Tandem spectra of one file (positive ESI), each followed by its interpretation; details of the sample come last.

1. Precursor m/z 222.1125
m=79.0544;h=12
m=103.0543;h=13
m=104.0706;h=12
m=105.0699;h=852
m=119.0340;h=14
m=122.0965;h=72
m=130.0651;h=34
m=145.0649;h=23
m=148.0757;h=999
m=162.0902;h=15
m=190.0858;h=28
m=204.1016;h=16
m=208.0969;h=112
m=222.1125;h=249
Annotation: The ion is C12H16NO3+. Retention time: 6.0 min.
Peak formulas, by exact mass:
  m/z 105.0699 C8H9+ (C4H7NO3 lost)
  m/z 122.0965 C8H12N+ (C4H4O3 lost)
  m/z 148.0757 C9H10NO+ (C3H6O2 lost)
  m/z 208.0969 C11H14NO3+ (CH2 lost)
  m/z 222.1125 C12H16NO3+ precursor

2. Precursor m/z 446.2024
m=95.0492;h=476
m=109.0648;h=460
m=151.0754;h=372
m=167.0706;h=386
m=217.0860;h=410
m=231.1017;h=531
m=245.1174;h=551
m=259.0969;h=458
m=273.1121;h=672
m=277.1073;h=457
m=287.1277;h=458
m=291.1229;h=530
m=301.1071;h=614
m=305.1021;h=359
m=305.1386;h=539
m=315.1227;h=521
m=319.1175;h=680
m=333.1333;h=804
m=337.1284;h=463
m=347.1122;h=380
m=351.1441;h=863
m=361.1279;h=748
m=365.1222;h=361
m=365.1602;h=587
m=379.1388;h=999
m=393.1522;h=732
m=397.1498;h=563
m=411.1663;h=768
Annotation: C20H32NO10+; most likely C20H28O10 as [M+NH4]+. No structure assigned. Retention time: 6.1 min.
Peak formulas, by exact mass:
  m/z 95.0492 C6H7O+
  m/z 109.0648 C7H9O+
  m/z 151.0754 C9H11O2+
  m/z 167.0706 C9H11O3+
  m/z 217.0860 C13H13O3+
  m/z 231.1017 C14H15O3+
  m/z 245.1174 C15H17O3+
  m/z 287.1277 C17H19O4+ (C3H13NO6 lost)
  m/z 301.1071 C17H17O5+ (C3H15NO5 lost)
  m/z 305.1386 C17H21O5+ (C3H11NO5 lost)
  m/z 315.1227 C18H19O5+ (C2H13NO5 lost)
  m/z 319.1175 C17H19O6+ (C3H13NO4 lost)
  m/z 333.1333 C18H21O6+ (C2H11NO4 lost)
  m/z 337.1284 C17H21O7+ (C3H11NO3 lost)
  m/z 347.1122 C18H19O7+ (C2H13NO3 lost)
  m/z 351.1441 C18H23O7+ (C2H9NO3 lost)
  m/z 361.1279 C19H21O7+ (CH11NO3 lost)
  m/z 365.1222 C18H21O8+ (C2H11NO2 lost)
  m/z 365.1602 C19H25O7+ (CH7NO3 lost)
  m/z 379.1388 C19H23O8+ (CH9NO2 lost)
  m/z 397.1498 C19H25O9+ (CH7NO lost)
  m/z 411.1663 C20H27O9+ (H2O + NH3 lost)

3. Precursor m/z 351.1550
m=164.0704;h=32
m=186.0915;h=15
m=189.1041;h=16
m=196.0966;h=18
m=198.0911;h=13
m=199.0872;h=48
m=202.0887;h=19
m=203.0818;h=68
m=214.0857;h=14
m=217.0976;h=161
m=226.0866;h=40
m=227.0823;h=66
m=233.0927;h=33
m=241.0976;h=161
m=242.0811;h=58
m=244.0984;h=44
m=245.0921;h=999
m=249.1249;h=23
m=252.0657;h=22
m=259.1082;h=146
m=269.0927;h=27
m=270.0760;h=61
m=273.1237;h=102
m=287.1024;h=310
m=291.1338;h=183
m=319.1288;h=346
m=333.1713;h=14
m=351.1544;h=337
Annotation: The ion is C17H23N2O6+. Retention time: 6.2 min.
Peak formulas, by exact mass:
  m/z 199.0872 C12H11N2O+ (C5H12O5 lost)
  m/z 203.0818 C11H11N2O2+ (C6H12O4 lost)
  m/z 217.0976 C12H13N2O2+ (C5H10O4 lost)
  m/z 226.0866 C14H12NO2+ (C3H11NO4 lost)
  m/z 241.0976 C14H13N2O2+ (C3H10O4 lost)
  m/z 242.0811 C14H12NO3+ (C3H11NO3 lost)
  m/z 245.0921 C13H13N2O3+ (C4H10O3 lost)
  m/z 259.1082 C14H15N2O3+ (C3H8O3 lost)
  m/z 270.0760 C15H12NO4+ (C2H11NO2 lost)
  m/z 273.1237 C15H17N2O3+ (C2H6O3 lost)
  m/z 287.1024 C15H15N2O4+ (C2H8O2 lost)
  m/z 291.1338 C15H19N2O4+ (C2H4O2 lost)
  m/z 319.1288 C16H19N2O5+ (CH4O lost)
  m/z 351.1544 C17H23N2O6+ precursor

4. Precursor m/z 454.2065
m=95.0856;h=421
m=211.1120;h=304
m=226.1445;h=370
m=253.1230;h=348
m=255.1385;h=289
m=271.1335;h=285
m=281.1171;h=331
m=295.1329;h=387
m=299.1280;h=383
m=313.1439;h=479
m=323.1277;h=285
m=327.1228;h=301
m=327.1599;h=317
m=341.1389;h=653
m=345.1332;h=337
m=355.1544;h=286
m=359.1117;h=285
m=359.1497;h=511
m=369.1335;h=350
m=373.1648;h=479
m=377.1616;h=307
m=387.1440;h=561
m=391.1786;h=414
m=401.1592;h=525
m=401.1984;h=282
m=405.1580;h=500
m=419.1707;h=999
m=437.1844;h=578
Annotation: The ion is C22H32NO9+. Retention time: 6.3 min.
Peak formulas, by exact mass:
  m/z 95.0856 C7H11+
  m/z 211.1120 C15H15O+
  m/z 226.1445 C12H20NO3+
  m/z 255.1385 C17H19O2+ (C5H13NO7 lost)
  m/z 271.1335 C17H19O3+ (C5H13NO6 lost)
  m/z 295.1329 C19H19O3+ (C3H13NO6 lost)
  m/z 313.1439 C19H21O4+ (C3H11NO5 lost)
  m/z 323.1277 C20H19O4+ (C2H13NO5 lost)
  m/z 327.1228 C19H19O5+ (C3H13NO4 lost)
  m/z 327.1599 C20H23O4+ (C2H9NO5 lost)
  m/z 341.1389 C20H21O5+ (C2H11NO4 lost)
  m/z 345.1332 C19H21O6+ (C3H11NO3 lost)
  m/z 355.1544 C21H23O5+ (CH9NO4 lost)
  m/z 359.1117 C19H19O7+ (C3H13NO2 lost)
  m/z 359.1497 C20H23O6+ (C2H9NO3 lost)
  m/z 369.1335 C21H21O6+ (CH11NO3 lost)
  m/z 373.1648 C21H25O6+ (CH7NO3 lost)
  m/z 387.1440 C21H23O7+ (CH9NO2 lost)
  m/z 401.1592 C22H25O7+ (2 H2O + NH3 lost)
  m/z 419.1707 C22H27O8+ (H2O + NH3 lost)

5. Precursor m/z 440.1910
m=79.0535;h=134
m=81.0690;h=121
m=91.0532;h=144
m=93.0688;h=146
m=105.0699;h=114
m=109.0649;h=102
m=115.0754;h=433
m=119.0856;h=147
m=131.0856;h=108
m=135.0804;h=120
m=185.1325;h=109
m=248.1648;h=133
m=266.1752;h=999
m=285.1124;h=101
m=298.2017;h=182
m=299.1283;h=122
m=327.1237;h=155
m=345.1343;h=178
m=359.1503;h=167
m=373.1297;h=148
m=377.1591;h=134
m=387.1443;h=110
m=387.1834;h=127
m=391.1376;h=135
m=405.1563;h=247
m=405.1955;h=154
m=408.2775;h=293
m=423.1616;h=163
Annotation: The ion is C21H30NO9+. Retention time: 6.2 min.
Peak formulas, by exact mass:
  m/z 79.0535 C6H7+
  m/z 81.0690 C6H9+
  m/z 105.0699 C8H9+
  m/z 109.0649 C7H9O+
  m/z 115.0754 C6H11O2+
  m/z 119.0856 C9H11+
  m/z 131.0856 C10H11+
  m/z 135.0804 C9H11O+
  m/z 185.1325 C14H17+
  m/z 248.1648 C15H22NO2+ (C6H8O7 lost)
  m/z 266.1752 C15H24NO3+ (C6H6O6 lost)
  m/z 299.1283 C18H19O4+ (C3H11NO5 lost)
  m/z 327.1237 C19H19O5+ (C2H11NO4 lost)
  m/z 345.1343 C19H21O6+ (C2H9NO3 lost)
  m/z 377.1591 C20H25O7+ (CH5NO2 lost)
  m/z 387.1443 C21H23O7+ (2 H2O + NH3 lost)

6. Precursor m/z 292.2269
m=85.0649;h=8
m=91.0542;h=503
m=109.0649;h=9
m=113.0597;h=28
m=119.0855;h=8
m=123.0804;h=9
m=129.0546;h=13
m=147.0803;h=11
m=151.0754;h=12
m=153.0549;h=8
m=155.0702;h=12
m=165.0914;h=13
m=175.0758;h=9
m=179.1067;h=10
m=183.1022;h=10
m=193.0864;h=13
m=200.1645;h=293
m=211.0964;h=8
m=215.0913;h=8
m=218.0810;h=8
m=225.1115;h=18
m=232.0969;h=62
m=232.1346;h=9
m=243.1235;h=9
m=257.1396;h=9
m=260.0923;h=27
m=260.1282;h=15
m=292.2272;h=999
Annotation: C18H30NO2+; most likely C18H30NO2 as [M]+. No structure assigned. Retention time: 6.1 min.
Candidates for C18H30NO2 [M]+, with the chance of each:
  C[N+](C)(CCCCCCCCC(=O)O)Cc1ccccc1 (in silico), p=0.16
  not listed, p=0.84
Peak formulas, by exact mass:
  m/z 91.0542 C7H7+
  m/z 113.0597 C6H9O2+ (C12H21N lost)
  m/z 200.1645 C11H22NO2+ (C7H8 lost)
  m/z 292.2272 C18H30NO2+ precursor

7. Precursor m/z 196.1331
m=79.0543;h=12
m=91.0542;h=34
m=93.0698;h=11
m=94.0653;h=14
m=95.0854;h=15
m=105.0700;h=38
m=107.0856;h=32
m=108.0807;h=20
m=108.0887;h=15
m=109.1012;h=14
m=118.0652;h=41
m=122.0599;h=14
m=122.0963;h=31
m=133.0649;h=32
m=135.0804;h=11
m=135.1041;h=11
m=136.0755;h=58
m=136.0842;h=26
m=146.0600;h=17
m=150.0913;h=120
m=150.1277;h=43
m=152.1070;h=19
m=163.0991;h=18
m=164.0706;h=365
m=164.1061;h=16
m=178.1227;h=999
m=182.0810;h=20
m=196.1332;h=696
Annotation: The ion is C11H18NO2+. Retention time: 6.1 min.
Peak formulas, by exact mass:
  m/z 118.0652 C8H8N+ (C3H10O2 lost)
  m/z 136.0755 C8H10NO+ (C3H8O lost)
  m/z 150.0913 C9H12NO+ (C2H6O lost)
  m/z 150.1277 C10H16N+ (CH2O2 lost)
  m/z 178.1227 C11H16NO+ (H2O lost)
  m/z 196.1332 C11H18NO2+ precursor

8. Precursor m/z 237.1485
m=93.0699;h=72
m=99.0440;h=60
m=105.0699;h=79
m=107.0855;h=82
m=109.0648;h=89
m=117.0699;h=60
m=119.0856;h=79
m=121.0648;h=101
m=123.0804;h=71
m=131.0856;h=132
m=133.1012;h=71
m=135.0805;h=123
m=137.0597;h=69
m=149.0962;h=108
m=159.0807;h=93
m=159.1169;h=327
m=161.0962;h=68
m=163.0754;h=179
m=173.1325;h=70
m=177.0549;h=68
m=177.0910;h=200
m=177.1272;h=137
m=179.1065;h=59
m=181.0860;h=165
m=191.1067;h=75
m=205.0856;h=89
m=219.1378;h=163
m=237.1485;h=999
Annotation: C14H21O3+; most likely C14H20O3 as [M+H]+. No structure assigned. Retention time: 6.2 min.
Peak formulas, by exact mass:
  m/z 93.0699 C7H9+ (C7H12O3 lost)
  m/z 99.0440 C5H7O2+ (C9H14O lost)
  m/z 105.0699 C8H9+ (C6H12O3 lost)
  m/z 107.0855 C8H11+ (C6H10O3 lost)
  m/z 109.0648 C7H9O+ (C7H12O2 lost)
  m/z 117.0699 C9H9+ (C5H12O3 lost)
  m/z 119.0856 C9H11+ (C5H10O3 lost)
  m/z 121.0648 C8H9O+ (C6H12O2 lost)
  m/z 123.0804 C8H11O+ (C6H10O2 lost)
  m/z 131.0856 C10H11+ (C4H10O3 lost)
  m/z 133.1012 C10H13+ (C4H8O3 lost)
  m/z 135.0805 C9H11O+ (C5H10O2 lost)
  m/z 137.0597 C8H9O2+ (C6H12O lost)
  m/z 149.0962 C10H13O+ (C4H8O2 lost)
  m/z 159.0807 C11H11O+ (C3H10O2 lost)
  m/z 159.1169 C12H15+ (C2H6O3 lost)
  m/z 161.0962 C11H13O+ (C3H8O2 lost)
  m/z 163.0754 C10H11O2+ (C4H10O lost)
  m/z 173.1325 C13H17+ (CH2O2 + H2O lost)
  m/z 177.0910 C11H13O2+ (C3H8O lost)
  m/z 177.1272 C12H17O+ (C2H4O2 lost)
  m/z 179.1065 C11H15O2+ (C3H6O lost)
  m/z 181.0860 C10H13O3+ (C4H8 lost)
  m/z 191.1067 C12H15O2+ (C2H6O lost)
  m/z 219.1378 C14H19O2+ (H2O lost)
  m/z 237.1485 C14H21O3+ precursor

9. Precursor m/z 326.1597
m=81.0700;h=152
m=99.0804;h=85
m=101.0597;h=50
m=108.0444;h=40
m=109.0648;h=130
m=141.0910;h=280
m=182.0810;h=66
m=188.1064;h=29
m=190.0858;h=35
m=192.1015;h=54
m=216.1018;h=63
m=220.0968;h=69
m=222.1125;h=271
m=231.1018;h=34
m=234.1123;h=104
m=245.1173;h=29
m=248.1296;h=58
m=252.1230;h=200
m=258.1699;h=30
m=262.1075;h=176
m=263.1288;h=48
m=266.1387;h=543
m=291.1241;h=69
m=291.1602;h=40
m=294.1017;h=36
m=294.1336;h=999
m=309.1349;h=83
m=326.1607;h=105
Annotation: The ion is C16H24NO6+. Retention time: 6.0 min.
Peak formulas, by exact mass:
  m/z 81.0700 C6H9+
  m/z 99.0804 C6H11O+
  m/z 101.0597 C5H9O2+
  m/z 108.0444 C6H6NO+
  m/z 109.0648 C7H9O+
  m/z 141.0910 C8H13O2+ (C8H11NO4 lost)
  m/z 182.0810 C9H12NO3+ (C7H12O3 lost)
  m/z 192.1015 C11H14NO2+ (C5H10O4 lost)
  m/z 216.1018 C13H14NO2+ (C3H10O4 lost)
  m/z 220.0968 C12H14NO3+ (C4H10O3 lost)
  m/z 222.1125 C12H16NO3+ (C4H8O3 lost)
  m/z 234.1123 C13H16NO3+ (C3H8O3 lost)
  m/z 252.1230 C13H18NO4+ (C3H6O2 lost)
  m/z 262.1075 C14H16NO4+ (C2H8O2 lost)
  m/z 263.1288 C15H19O4+ (CH5NO2 lost)
  m/z 266.1387 C14H20NO4+ (C2H4O2 lost)
  m/z 294.1336 C15H20NO5+ (CH4O lost)
  m/z 326.1607 C16H24NO6+ precursor

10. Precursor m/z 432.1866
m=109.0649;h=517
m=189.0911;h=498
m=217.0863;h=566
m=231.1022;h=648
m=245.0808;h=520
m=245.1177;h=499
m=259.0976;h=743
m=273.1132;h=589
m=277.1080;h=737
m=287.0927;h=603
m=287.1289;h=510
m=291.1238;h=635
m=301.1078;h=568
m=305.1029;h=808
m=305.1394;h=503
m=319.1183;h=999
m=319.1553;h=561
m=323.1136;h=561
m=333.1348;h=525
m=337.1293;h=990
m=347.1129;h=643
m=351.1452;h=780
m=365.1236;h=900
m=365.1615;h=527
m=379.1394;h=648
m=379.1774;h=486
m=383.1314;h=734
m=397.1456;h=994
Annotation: C19H30NO10+; most likely C19H26O10 as [M+NH4]+. No structure assigned. Retention time: 5.9 min.
Peak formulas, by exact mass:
  m/z 109.0649 C7H9O+
  m/z 189.0911 C12H13O2+
  m/z 217.0863 C13H13O3+
  m/z 231.1022 C14H15O3+
  m/z 273.1132 C16H17O4+ (C3H13NO6 lost)
  m/z 287.1289 C17H19O4+ (C2H11NO6 lost)
  m/z 291.1238 C16H19O5+ (C3H11NO5 lost)
  m/z 301.1078 C17H17O5+ (C2H13NO5 lost)
  m/z 305.1029 C16H17O6+ (C3H13NO4 lost)
  m/z 305.1394 C17H21O5+ (C2H9NO5 lost)
  m/z 319.1183 C17H19O6+ (C2H11NO4 lost)
  m/z 323.1136 C16H19O7+ (C3H11NO3 lost)
  m/z 337.1293 C17H21O7+ (C2H9NO3 lost)
  m/z 347.1129 C18H19O7+ (CH11NO3 lost)
  m/z 365.1236 C18H21O8+ (CH9NO2 lost)
  m/z 379.1394 C19H23O8+ (2 H2O + NH3 lost)

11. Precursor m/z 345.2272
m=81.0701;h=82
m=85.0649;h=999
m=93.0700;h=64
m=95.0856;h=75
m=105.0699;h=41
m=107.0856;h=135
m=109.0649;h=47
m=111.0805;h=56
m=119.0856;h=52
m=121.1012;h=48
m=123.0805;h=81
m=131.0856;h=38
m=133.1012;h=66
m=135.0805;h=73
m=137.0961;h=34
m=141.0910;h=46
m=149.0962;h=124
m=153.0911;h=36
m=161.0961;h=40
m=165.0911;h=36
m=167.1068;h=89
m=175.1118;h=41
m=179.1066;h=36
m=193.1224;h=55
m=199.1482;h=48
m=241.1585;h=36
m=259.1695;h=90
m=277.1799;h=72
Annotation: C18H33O6+; most likely C18H32O6 as [M+H]+. No structure assigned. Retention time: 6.0 min.
Peak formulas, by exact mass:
  m/z 81.0701 C6H9+
  m/z 85.0649 C5H9O+
  m/z 93.0700 C7H9+
  m/z 95.0856 C7H11+
  m/z 105.0699 C8H9+
  m/z 107.0856 C8H11+
  m/z 109.0649 C7H9O+
  m/z 111.0805 C7H11O+
  m/z 119.0856 C9H11+
  m/z 121.1012 C9H13+
  m/z 123.0805 C8H11O+
  m/z 133.1012 C10H13+
  m/z 135.0805 C9H11O+
  m/z 141.0910 C8H13O2+
  m/z 149.0962 C10H13O+ (C8H20O5 lost)
  m/z 167.1068 C10H15O2+ (C8H18O4 lost)
  m/z 175.1118 C12H15O+ (C6H18O5 lost)
  m/z 199.1482 C15H19+ (C3H14O6 lost)
  m/z 259.1695 C17H23O2+ (CH10O4 lost)
  m/z 277.1799 C17H25O3+ (CH8O3 lost)

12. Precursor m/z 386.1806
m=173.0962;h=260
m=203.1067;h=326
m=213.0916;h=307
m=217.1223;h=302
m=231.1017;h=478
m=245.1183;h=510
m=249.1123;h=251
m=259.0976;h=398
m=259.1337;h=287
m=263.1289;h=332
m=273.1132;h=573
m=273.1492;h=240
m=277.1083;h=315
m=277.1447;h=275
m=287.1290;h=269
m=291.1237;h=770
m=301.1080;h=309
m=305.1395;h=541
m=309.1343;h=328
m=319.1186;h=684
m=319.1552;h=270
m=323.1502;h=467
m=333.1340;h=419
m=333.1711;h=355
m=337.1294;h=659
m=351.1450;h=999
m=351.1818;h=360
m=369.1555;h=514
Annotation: C18H28NO8+; most likely C18H24O8 as [M+NH4]+. No structure assigned. Retention time: 6.2 min.
Peak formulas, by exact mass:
  m/z 173.0962 C12H13O+
  m/z 203.1067 C13H15O2+ (C5H13NO6 lost)
  m/z 217.1223 C14H17O2+ (C4H11NO6 lost)
  m/z 245.1183 C15H17O3+ (C3H11NO5 lost)
  m/z 249.1123 C14H17O4+ (C4H11NO4 lost)
  m/z 259.0976 C15H15O4+ (C3H13NO4 lost)
  m/z 259.1337 C16H19O3+ (C2H9NO5 lost)
  m/z 263.1289 C15H19O4+ (C3H9NO4 lost)
  m/z 273.1132 C16H17O4+ (C2H11NO4 lost)
  m/z 273.1492 C17H21O3+ (CH7NO5 lost)
  m/z 291.1237 C16H19O5+ (C2H9NO3 lost)
  m/z 301.1080 C17H17O5+ (CH11NO3 lost)
  m/z 305.1395 C17H21O5+ (CH7NO3 lost)
  m/z 309.1343 C16H21O6+ (C2H7NO2 lost)
  m/z 319.1186 C17H19O6+ (CH9NO2 lost)
  m/z 333.1340 C18H21O6+ (2 H2O + NH3 lost)
  m/z 351.1450 C18H23O7+ (H2O + NH3 lost)
  m/z 369.1555 C18H25O8+ (NH3 lost)

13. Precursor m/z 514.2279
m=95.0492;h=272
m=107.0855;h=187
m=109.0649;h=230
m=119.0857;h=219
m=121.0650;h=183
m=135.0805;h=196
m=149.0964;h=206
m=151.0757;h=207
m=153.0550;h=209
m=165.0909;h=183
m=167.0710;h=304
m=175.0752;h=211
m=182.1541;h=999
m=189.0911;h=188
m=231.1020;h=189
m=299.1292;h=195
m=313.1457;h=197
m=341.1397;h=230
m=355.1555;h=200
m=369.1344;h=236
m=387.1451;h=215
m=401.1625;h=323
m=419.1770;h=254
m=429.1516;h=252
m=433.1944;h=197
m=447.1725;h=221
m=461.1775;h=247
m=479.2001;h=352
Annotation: The ion is C24H36NO11+. Retention time: 6.3 min.
Peak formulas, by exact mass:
  m/z 95.0492 C6H7O+
  m/z 107.0855 C8H11+
  m/z 109.0649 C7H9O+
  m/z 119.0857 C9H11+
  m/z 121.0650 C8H9O+
  m/z 135.0805 C9H11O+
  m/z 149.0964 C10H13O+
  m/z 151.0757 C9H11O2+
  m/z 153.0550 C8H9O3+
  m/z 165.0909 C10H13O2+
  m/z 167.0710 C9H11O3+
  m/z 175.0752 C11H11O2+
  m/z 182.1541 C11H20NO+
  m/z 189.0911 C12H13O2+
  m/z 231.1020 C14H15O3+
  m/z 369.1344 C21H21O6+ (C3H15NO5 lost)
  m/z 387.1451 C21H23O7+ (C3H13NO4 lost)
  m/z 433.1944 C19H31NO10+•
  m/z 447.1725 C19H29NO11+•

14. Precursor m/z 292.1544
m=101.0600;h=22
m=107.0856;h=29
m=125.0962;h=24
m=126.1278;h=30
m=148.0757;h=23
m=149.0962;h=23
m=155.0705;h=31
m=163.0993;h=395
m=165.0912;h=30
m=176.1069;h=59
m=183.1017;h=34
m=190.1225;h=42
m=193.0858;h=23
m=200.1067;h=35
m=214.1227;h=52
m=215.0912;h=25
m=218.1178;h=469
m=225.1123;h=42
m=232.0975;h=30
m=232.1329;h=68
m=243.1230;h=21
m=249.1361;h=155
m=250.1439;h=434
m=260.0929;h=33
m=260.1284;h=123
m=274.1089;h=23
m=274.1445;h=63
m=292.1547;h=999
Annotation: C16H22NO4+; most likely C16H21NO4 as [M+H]+. No structure assigned. Retention time: 5.9 min.
Peak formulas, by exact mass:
  m/z 101.0600 C5H9O2+ (C11H13NO2 lost)
  m/z 107.0856 C8H11+ (C8H11NO4 lost)
  m/z 125.0962 C8H13O+ (C8H9NO3 lost)
  m/z 126.1278 C8H16N+ (C8H6O4 lost)
  m/z 148.0757 C9H10NO+ (C7H12O3 lost)
  m/z 149.0962 C10H13O+ (C6H9NO3 lost)
  m/z 155.0705 C8H11O3+ (C8H11NO lost)
  m/z 163.0993 C10H13NO+•
  m/z 165.0912 C10H13O2+ (C6H9NO2 lost)
  m/z 176.1069 C11H14NO+ (C5H8O3 lost)
  m/z 183.1017 C10H15O3+ (C6H7NO lost)
  m/z 190.1225 C12H16NO+ (C4H6O3 lost)
  m/z 193.0858 C11H13O3+ (C5H9NO lost)
  m/z 200.1067 C13H14NO+ (C3H8O3 lost)
  m/z 214.1227 C14H16NO+ (C2H6O3 lost)
  m/z 218.1178 C13H16NO2+ (C3H6O2 lost)
  m/z 225.1123 C12H17O4+ (C4H5N lost)
  m/z 232.0975 C13H14NO3+ (C3H8O lost)
  m/z 232.1329 C14H18NO2+ (C2H4O2 lost)
  m/z 249.1361 C14H19NO3+•
  m/z 250.1439 C14H20NO3+ (C2H2O lost)
  m/z 260.1284 C15H18NO3+ (CH4O lost)
  m/z 274.1445 C16H20NO3+ (H2O lost)
  m/z 292.1547 C16H22NO4+ precursor

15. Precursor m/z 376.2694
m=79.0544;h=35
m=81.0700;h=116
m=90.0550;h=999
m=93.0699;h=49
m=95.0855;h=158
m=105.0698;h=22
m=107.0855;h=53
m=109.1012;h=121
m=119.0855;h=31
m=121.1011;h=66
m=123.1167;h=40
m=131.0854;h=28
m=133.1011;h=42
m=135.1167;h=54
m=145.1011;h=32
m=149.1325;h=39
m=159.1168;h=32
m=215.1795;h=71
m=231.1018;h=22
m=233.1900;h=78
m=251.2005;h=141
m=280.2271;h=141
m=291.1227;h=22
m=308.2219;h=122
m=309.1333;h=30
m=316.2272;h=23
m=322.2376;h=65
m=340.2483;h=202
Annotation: C19H38NO6+; most likely C19H37NO6 as [M+H]+. No structure assigned. Likely class: Carboxylic acids and derivatives. Retention time: 6.1 min.
Peak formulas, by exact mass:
  m/z 81.0700 C6H9+
  m/z 90.0550 C3H8NO2+
  m/z 93.0699 C7H9+
  m/z 95.0855 C7H11+
  m/z 107.0855 C8H11+
  m/z 109.1012 C8H13+
  m/z 121.1011 C9H13+
  m/z 133.1011 C10H13+
  m/z 135.1167 C10H15+
  m/z 215.1795 C16H23+ (C3H15NO6 lost)
  m/z 233.1900 C16H25O+ (C3H13NO5 lost)
  m/z 251.2005 C16H27O2+ (C3H11NO4 lost)
  m/z 280.2271 C17H30NO2+ (C2H8O4 lost)
  m/z 308.2219 C18H30NO3+ (CH8O3 lost)
  m/z 322.2376 C19H32NO3+ (3 H2O lost)
  m/z 340.2483 C19H34NO4+ (2 H2O lost)

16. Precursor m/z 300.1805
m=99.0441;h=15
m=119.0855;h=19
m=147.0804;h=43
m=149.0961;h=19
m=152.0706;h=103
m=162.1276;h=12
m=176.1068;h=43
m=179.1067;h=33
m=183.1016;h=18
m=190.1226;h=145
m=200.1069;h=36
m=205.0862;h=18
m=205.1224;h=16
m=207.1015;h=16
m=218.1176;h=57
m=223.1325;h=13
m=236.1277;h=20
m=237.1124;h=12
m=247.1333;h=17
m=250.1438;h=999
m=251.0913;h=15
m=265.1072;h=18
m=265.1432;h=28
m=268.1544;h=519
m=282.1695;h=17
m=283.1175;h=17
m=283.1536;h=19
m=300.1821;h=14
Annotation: The ion is C15H26NO5+. Retention time: 6.2 min.
Peak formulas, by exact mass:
  m/z 147.0804 C10H11O+ (C5H15NO4 lost)
  m/z 152.0706 C8H10NO2+ (C7H16O3 lost)
  m/z 190.1226 C12H16NO+ (C3H10O4 lost)
  m/z 218.1176 C13H16NO2+ (C2H10O3 lost)
  m/z 250.1438 C14H20NO3+ (CH6O2 lost)
  m/z 268.1544 C14H22NO4+ (CH4O lost)
  m/z 300.1821 C15H26NO5+ precursor

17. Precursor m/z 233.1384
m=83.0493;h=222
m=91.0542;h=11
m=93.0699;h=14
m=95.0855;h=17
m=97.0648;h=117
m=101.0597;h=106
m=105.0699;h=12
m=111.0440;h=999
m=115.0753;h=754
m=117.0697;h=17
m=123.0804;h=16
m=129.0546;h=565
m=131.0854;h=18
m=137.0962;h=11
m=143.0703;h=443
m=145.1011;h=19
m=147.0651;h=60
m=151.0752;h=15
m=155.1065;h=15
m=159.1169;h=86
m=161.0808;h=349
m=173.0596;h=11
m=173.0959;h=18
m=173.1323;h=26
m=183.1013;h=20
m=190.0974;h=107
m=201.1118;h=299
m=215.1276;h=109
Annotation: C11H21O5+; most likely C11H20O5 as [M+H]+. No structure assigned. Retention time: 6.1 min.
Candidates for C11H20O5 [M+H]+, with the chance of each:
  6-O-(4-hydroxybutyl) 1-O-methyl hexanedioate, COC(=O)CCCCC(=O)OCCCCO, p=0.15
  7-(4-hydroxybutoxy)-7-oxoheptanoic acid, O=C(O)CCCCCC(=O)OCCCCO, p=0.15
  neopentyl glycol adipate, CC(C)(CO)COC(=O)CCCCC(=O)O, p=0.03
  not listed, p=0.67
Peak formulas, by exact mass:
  m/z 83.0493 C5H7O+ (C6H14O4 lost)
  m/z 97.0648 C6H9O+ (C5H12O4 lost)
  m/z 101.0597 C5H9O2+ (C6H12O3 lost)
  m/z 111.0440 C6H7O2+ (C5H14O3 lost)
  m/z 115.0753 C6H11O2+ (C5H10O3 lost)
  m/z 129.0546 C6H9O3+ (C5H12O2 lost)
  m/z 143.0703 C7H11O3+ (C4H10O2 lost)
  m/z 147.0651 C6H11O4+ (C5H10O lost)
  m/z 161.0808 C7H13O4+ (C4H8O lost)
  m/z 201.1118 C10H17O4+ (CH4O lost)
  m/z 215.1276 C11H19O4+ (H2O lost)

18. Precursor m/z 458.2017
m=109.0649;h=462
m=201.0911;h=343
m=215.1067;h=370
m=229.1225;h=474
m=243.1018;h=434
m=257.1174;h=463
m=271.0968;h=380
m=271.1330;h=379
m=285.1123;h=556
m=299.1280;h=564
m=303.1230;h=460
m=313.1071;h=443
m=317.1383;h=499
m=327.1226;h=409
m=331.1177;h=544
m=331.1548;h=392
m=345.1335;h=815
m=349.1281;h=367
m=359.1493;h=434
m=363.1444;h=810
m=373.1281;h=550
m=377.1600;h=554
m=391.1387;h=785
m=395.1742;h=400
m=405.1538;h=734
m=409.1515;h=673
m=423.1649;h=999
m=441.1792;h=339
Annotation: C21H32NO10+; most likely C21H28O10 as [M+NH4]+. No structure assigned. Retention time: 6.0 min.
Peak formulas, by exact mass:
  m/z 109.0649 C7H9O+
  m/z 201.0911 C13H13O2+
  m/z 215.1067 C14H15O2+
  m/z 229.1225 C15H17O2+
  m/z 243.1018 C15H15O3+
  m/z 299.1280 C18H19O4+ (C3H13NO6 lost)
  m/z 313.1071 C18H17O5+ (C3H15NO5 lost)
  m/z 317.1383 C18H21O5+ (C3H11NO5 lost)
  m/z 327.1226 C19H19O5+ (C2H13NO5 lost)
  m/z 331.1177 C18H19O6+ (C3H13NO4 lost)
  m/z 331.1548 C19H23O5+ (C2H9NO5 lost)
  m/z 345.1335 C19H21O6+ (C2H11NO4 lost)
  m/z 349.1281 C18H21O7+ (C3H11NO3 lost)
  m/z 359.1493 C20H23O6+ (CH9NO4 lost)
  m/z 363.1444 C19H23O7+ (C2H9NO3 lost)
  m/z 373.1281 C20H21O7+ (CH11NO3 lost)
  m/z 377.1600 C20H25O7+ (CH7NO3 lost)
  m/z 391.1387 C20H23O8+ (CH9NO2 lost)
  m/z 405.1538 C21H25O8+ (2 H2O + NH3 lost)
  m/z 423.1649 C21H27O9+ (H2O + NH3 lost)

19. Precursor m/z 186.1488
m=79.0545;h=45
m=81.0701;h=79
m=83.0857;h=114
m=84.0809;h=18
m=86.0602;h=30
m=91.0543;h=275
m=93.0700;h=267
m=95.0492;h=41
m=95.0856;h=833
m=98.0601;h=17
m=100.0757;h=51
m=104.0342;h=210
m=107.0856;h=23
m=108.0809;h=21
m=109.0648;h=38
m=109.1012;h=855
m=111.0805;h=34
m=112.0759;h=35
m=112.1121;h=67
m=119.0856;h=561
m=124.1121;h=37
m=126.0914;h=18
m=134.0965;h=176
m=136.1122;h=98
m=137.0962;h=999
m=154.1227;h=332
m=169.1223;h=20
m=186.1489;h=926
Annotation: The ion is C10H20NO2+. Retention time: 5.9 min.
Peak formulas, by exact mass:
  m/z 79.0545 C6H7+ (C4H13NO2 lost)
  m/z 81.0701 C6H9+ (C4H11NO2 lost)
  m/z 83.0857 C6H11+ (C4H9NO2 lost)
  m/z 91.0543 C7H7+ (C3H13NO2 lost)
  m/z 93.0700 C7H9+ (C3H11NO2 lost)
  m/z 95.0492 C6H7O+ (C4H13NO lost)
  m/z 95.0856 C7H11+ (C3H9NO2 lost)
  m/z 100.0757 C5H10NO+ (C5H10O lost)
  m/z 109.1012 C8H13+ (C2H7NO2 lost)
  m/z 112.1121 C7H14N+ (C3H6O2 lost)
  m/z 119.0856 C9H11+ (CH9NO2 lost)
  m/z 134.0965 C9H12N+ (CH8O2 lost)
  m/z 136.1122 C9H14N+ (CH6O2 lost)
  m/z 137.0962 C9H13O+ (CH7NO lost)
  m/z 154.1227 C9H16NO+ (CH4O lost)
  m/z 186.1489 C10H20NO2+ precursor

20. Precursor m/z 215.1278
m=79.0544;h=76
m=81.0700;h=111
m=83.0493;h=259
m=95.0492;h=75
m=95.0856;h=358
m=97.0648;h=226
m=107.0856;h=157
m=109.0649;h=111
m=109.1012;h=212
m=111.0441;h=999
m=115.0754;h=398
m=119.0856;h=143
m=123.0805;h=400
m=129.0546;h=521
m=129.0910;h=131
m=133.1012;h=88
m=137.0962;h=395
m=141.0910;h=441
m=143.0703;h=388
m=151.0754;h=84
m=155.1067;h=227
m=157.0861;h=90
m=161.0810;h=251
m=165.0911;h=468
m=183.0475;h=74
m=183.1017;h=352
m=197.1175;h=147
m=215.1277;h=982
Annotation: The ion is C11H19O4+. Retention time: 6.1 min.
Peak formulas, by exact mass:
  m/z 79.0544 C6H7+ (C5H12O4 lost)
  m/z 81.0700 C6H9+ (C5H10O4 lost)
  m/z 83.0493 C5H7O+ (C6H12O3 lost)
  m/z 95.0492 C6H7O+ (C5H12O3 lost)
  m/z 95.0856 C7H11+ (C4H8O4 lost)
  m/z 97.0648 C6H9O+ (C5H10O3 lost)
  m/z 107.0856 C8H11+ (C3H8O4 lost)
  m/z 109.0649 C7H9O+ (C4H10O3 lost)
  m/z 109.1012 C8H13+ (C3H6O4 lost)
  m/z 111.0441 C6H7O2+ (C5H12O2 lost)
  m/z 115.0754 C6H11O2+ (C5H8O2 lost)
  m/z 119.0856 C9H11+ (C2H8O4 lost)
  m/z 123.0805 C8H11O+ (C3H8O3 lost)
  m/z 129.0546 C6H9O3+ (C5H10O lost)
  m/z 129.0910 C7H13O2+ (C4H6O2 lost)
  m/z 133.1012 C10H13+ (CH6O4 lost)
  m/z 137.0962 C9H13O+ (C2H6O3 lost)
  m/z 141.0910 C8H13O2+ (C3H6O2 lost)
  m/z 143.0703 C7H11O3+ (C4H8O lost)
  m/z 151.0754 C9H11O2+ (C2H8O2 lost)
  m/z 155.1067 C9H15O2+ (C2H4O2 lost)
  m/z 157.0861 C8H13O3+ (C3H6O lost)
  m/z 161.0810 C7H13O4+ (C4H6 lost)
  m/z 165.0911 C10H13O2+ (CH6O2 lost)
  m/z 183.1017 C10H15O3+ (CH4O lost)
  m/z 197.1175 C11H17O3+ (H2O lost)
  m/z 215.1277 C11H19O4+ precursor

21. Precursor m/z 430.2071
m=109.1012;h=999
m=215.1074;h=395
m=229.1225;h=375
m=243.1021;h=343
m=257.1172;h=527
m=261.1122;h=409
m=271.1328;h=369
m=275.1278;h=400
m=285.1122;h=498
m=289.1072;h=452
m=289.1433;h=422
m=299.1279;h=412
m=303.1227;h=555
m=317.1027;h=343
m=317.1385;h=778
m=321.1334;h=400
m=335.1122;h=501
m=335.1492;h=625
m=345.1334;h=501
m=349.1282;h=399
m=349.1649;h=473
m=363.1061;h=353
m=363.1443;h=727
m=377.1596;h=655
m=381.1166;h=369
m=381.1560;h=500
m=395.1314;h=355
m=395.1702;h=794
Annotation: C20H32NO9+; most likely C20H28O9 as [M+NH4]+. No structure assigned. Retention time: 6.2 min.
Peak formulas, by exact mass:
  m/z 109.1012 C8H13+
  m/z 215.1074 C14H15O2+
  m/z 229.1225 C15H17O2+
  m/z 271.1328 C17H19O3+ (C3H13NO6 lost)
  m/z 285.1122 C17H17O4+ (C3H15NO5 lost)
  m/z 289.1433 C17H21O4+ (C3H11NO5 lost)
  m/z 299.1279 C18H19O4+ (C2H13NO5 lost)
  m/z 303.1227 C17H19O5+ (C3H13NO4 lost)
  m/z 317.1027 C17H17O6+ (C3H15NO3 lost)
  m/z 317.1385 C18H21O5+ (C2H11NO4 lost)
  m/z 321.1334 C17H21O6+ (C3H11NO3 lost)
  m/z 335.1122 C17H19O7+ (C3H13NO2 lost)
  m/z 335.1492 C18H23O6+ (C2H9NO3 lost)
  m/z 345.1334 C19H21O6+ (CH11NO3 lost)
  m/z 349.1282 C18H21O7+ (C2H11NO2 lost)
  m/z 349.1649 C19H25O6+ (CH7NO3 lost)
  m/z 363.1443 C19H23O7+ (CH9NO2 lost)
  m/z 377.1596 C20H25O7+ (2 H2O + NH3 lost)
  m/z 395.1702 C20H27O8+ (H2O + NH3 lost)

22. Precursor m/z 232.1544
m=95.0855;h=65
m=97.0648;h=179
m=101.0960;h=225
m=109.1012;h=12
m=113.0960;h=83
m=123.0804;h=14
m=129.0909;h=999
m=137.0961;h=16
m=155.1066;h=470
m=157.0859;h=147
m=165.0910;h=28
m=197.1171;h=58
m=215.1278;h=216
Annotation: The ion is C11H22NO4+. Retention time: 6.0 min.
Peak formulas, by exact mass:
  m/z 95.0855 C7H11+ (C4H11NO4 lost)
  m/z 97.0648 C6H9O+ (C5H13NO3 lost)
  m/z 101.0960 C6H13O+ (C5H9NO3 lost)
  m/z 113.0960 C7H13O+ (C4H9NO3 lost)
  m/z 129.0909 C7H13O2+ (C4H9NO2 lost)
  m/z 155.1066 C9H15O2+ (C2H7NO2 lost)
  m/z 157.0859 C8H13O3+ (C3H9NO lost)
  m/z 197.1171 C11H17O3+ (H2O + NH3 lost)
  m/z 215.1278 C11H19O4+ (NH3 lost)

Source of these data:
Acquired on: Q Exactive
Study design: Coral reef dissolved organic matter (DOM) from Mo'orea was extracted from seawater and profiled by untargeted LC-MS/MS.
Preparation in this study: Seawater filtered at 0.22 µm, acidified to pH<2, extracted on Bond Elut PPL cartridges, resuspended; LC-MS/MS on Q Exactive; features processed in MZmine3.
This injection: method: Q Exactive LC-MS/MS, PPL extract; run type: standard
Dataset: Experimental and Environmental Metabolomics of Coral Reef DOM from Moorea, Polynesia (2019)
